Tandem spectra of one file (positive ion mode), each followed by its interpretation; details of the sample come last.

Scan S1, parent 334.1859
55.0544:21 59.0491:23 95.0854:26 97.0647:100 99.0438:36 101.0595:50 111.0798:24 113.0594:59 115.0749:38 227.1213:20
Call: Ion formula C15H28NO7+; adduct and structure open. Eluted at 27.9 min. Collision energy 30.
Assigned peaks: 115.0749 = C6H11O2+; 113.0594 = C6H9O2+; 111.0798 = C7H11O+; 101.0595 = C5H9O2+; 99.0438 = C5H7O2+; 97.0647 = C6H9O+; 95.0854 = C7H11+; 59.0491 = C3H7O+; 55.0544 = C4H7+

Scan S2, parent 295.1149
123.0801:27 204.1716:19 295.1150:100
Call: Ion formula C13H20NaO6+; adduct and structure open. This ion alone may not settle the call. Eluted at 27.8 min. Collision energy 30.
Assigned peaks: 295.1150 = precursor; 123.0801 = C8H11O+

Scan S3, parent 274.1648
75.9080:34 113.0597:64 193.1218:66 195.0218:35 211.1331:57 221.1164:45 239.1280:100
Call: Ion C13H24NO5+, likely [M+NH4]+ of C13H20O5; structure open. Eluted at 27.8 min. Collision energy 30.
Assigned peaks: 239.1280 = C13H19O4+; 221.1164 = C13H17O3+; 211.1331 = C12H19O3+; 193.1218 = C12H17O2+; 113.0597 = C6H9O2+

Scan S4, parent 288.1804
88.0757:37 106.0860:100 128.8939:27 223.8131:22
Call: Ion formula C14H26NO5+; adduct and structure open. Eluted at 27.8 min. Collision energy 30.
Assigned peaks: 106.0860 = C4H12NO2+; 88.0757 = C4H10NO+

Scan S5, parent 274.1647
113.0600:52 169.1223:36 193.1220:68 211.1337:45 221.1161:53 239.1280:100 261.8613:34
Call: Ion C13H24NO5+, likely [M+NH4]+ of C13H20O5; structure open. Eluted at 27.7 min. Collision energy 30.
Assigned peaks: 239.1280 = C13H19O4+; 221.1161 = C13H17O3+; 193.1220 = C12H17O2+; 169.1223 = C10H17O2+; 113.0600 = C6H9O2+

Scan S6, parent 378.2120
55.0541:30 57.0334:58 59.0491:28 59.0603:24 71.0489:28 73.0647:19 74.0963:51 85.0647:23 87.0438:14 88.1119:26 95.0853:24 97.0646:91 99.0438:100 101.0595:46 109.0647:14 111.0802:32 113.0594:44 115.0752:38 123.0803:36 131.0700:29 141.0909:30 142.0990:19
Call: Ion formula C17H32NO8+; adduct and structure open. Eluted at 27.8 min. Collision energy 30.
Assigned peaks: 141.0909 = C8H13O2+; 131.0700 = C6H11O3+; 123.0803 = C8H11O+; 115.0752 = C6H11O2+; 113.0594 = C6H9O2+; 111.0802 = C7H11O+; 109.0647 = C7H9O+; 101.0595 = C5H9O2+; 99.0438 = C5H7O2+; 97.0646 = C6H9O+; 95.0853 = C7H11+; 87.0438 = C4H7O2+; 85.0647 = C5H9O+; 73.0647 = C4H9O+; 71.0489 = C4H7O+; 59.0491 = C3H7O+; 57.0334 = C3H5O+; 55.0541 = C4H7+

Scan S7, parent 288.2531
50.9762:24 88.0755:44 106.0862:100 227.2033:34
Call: Lauryl diethanolamide, CCCCCCCCCCCC(=O)N(CCO)CCO or a close isomer (C16H33NO3, [M+H]+). Class: Fatty Acyls. Eluted at 27.8 min. Collision energy 30.
Assigned peaks: 106.0862 = C4H12NO2+; 88.0755 = C4H10NO+
Possible structures for C16H33NO3 [M+H]+ (probability): Lauryl diethanolamide, CCCCCCCCCCCC(=O)N(CCO)CCO, p=0.16; not listed, p=0.84

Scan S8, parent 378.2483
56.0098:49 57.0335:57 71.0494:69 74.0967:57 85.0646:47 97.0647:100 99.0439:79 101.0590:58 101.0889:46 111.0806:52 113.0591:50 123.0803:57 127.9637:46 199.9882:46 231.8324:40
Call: Ion formula C18H36NO7+; adduct and structure open. Eluted at 27.8 min. Collision energy 30.
Assigned peaks: 123.0803 = C8H11O+; 113.0591 = C6H9O2+; 111.0806 = C7H11O+; 101.0590 = C5H9O2+; 99.0439 = C5H7O2+; 97.0647 = C6H9O+; 85.0646 = C5H9O+; 74.0967 = C4H12N+; 71.0494 = C4H7O+; 57.0335 = C3H5O+

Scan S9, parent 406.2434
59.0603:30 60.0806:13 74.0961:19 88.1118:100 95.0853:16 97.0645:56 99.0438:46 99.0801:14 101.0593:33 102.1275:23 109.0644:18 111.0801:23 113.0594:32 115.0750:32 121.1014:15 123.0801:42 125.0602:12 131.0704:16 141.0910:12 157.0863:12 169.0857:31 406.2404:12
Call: Best ion formula, uncertain: C19H36NO8+. Eluted at 27.9 min. Collision energy 30.
Assigned peaks: 406.2404 = precursor; 169.0857 = C9H13O3+; 157.0863 = C8H13O3+; 141.0910 = C8H13O2+; 131.0704 = C6H11O3+; 125.0602 = C7H9O2+; 123.0801 = C8H11O+; 121.1014 = C9H13+; 115.0750 = C6H11O2+; 113.0594 = C6H9O2+; 111.0801 = C7H11O+; 109.0644 = C7H9O+; 101.0593 = C5H9O2+; 99.0801 = C6H11O+; 99.0438 = C5H7O2+; 97.0645 = C6H9O+; 95.0853 = C7H11+

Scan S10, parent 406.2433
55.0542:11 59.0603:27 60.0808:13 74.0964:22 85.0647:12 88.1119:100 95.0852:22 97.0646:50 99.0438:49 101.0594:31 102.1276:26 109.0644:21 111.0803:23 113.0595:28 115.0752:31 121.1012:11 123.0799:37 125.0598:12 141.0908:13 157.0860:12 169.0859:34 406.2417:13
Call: Best ion formula, uncertain: C19H36NO8+. Eluted at 27.8 min. Collision energy 30.
Assigned peaks: 406.2417 = precursor; 169.0859 = C9H13O3+; 157.0860 = C8H13O3+; 141.0908 = C8H13O2+; 125.0598 = C7H9O2+; 123.0799 = C8H11O+; 121.1012 = C9H13+; 115.0752 = C6H11O2+; 113.0595 = C6H9O2+; 111.0803 = C7H11O+; 109.0644 = C7H9O+; 101.0594 = C5H9O2+; 99.0438 = C5H7O2+; 97.0646 = C6H9O+; 95.0852 = C7H11+; 85.0647 = C5H9O+; 55.0542 = C4H7+

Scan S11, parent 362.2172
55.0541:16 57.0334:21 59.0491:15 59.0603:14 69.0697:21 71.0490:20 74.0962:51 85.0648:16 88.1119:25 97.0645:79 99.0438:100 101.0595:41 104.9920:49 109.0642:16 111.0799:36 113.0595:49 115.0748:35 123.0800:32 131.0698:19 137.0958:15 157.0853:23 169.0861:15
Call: Best ion formula, uncertain: C17H32NO7+. Eluted at 27.8 min. Collision energy 30.
Assigned peaks: 169.0861 = C9H13O3+; 157.0853 = C8H13O3+; 137.0958 = C9H13O+; 131.0698 = C6H11O3+; 123.0800 = C8H11O+; 115.0748 = C6H11O2+; 113.0595 = C6H9O2+; 111.0799 = C7H11O+; 109.0642 = C7H9O+; 101.0595 = C5H9O2+; 99.0438 = C5H7O2+; 97.0645 = C6H9O+; 85.0648 = C5H9O+; 71.0490 = C4H7O+; 69.0697 = C5H9+; 59.0491 = C3H7O+; 57.0334 = C3H5O+; 55.0541 = C4H7+

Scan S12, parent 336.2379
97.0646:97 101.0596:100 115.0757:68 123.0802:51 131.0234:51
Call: Ion formula C16H34NO6+; adduct and structure open. Eluted at 27.8 min. Collision energy 30.
Assigned peaks: 123.0802 = C8H11O+; 115.0757 = C6H11O2+; 101.0596 = C5H9O2+; 97.0646 = C6H9O+

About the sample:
Species: Caenorhabditis elegans
Acquired on: Thermo Orbitrap ID-X Tribrid
Study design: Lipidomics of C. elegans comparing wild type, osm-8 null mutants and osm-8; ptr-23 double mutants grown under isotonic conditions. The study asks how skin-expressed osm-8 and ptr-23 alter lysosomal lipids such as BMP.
This injection: material: whole worms (day 1 adults); medium: NGM plates with OP50, 51 mM NaCl; genotype: osm-8(dr170) mutant; time: day 1 adult; method: positive mode lipidomics, C18
Dataset: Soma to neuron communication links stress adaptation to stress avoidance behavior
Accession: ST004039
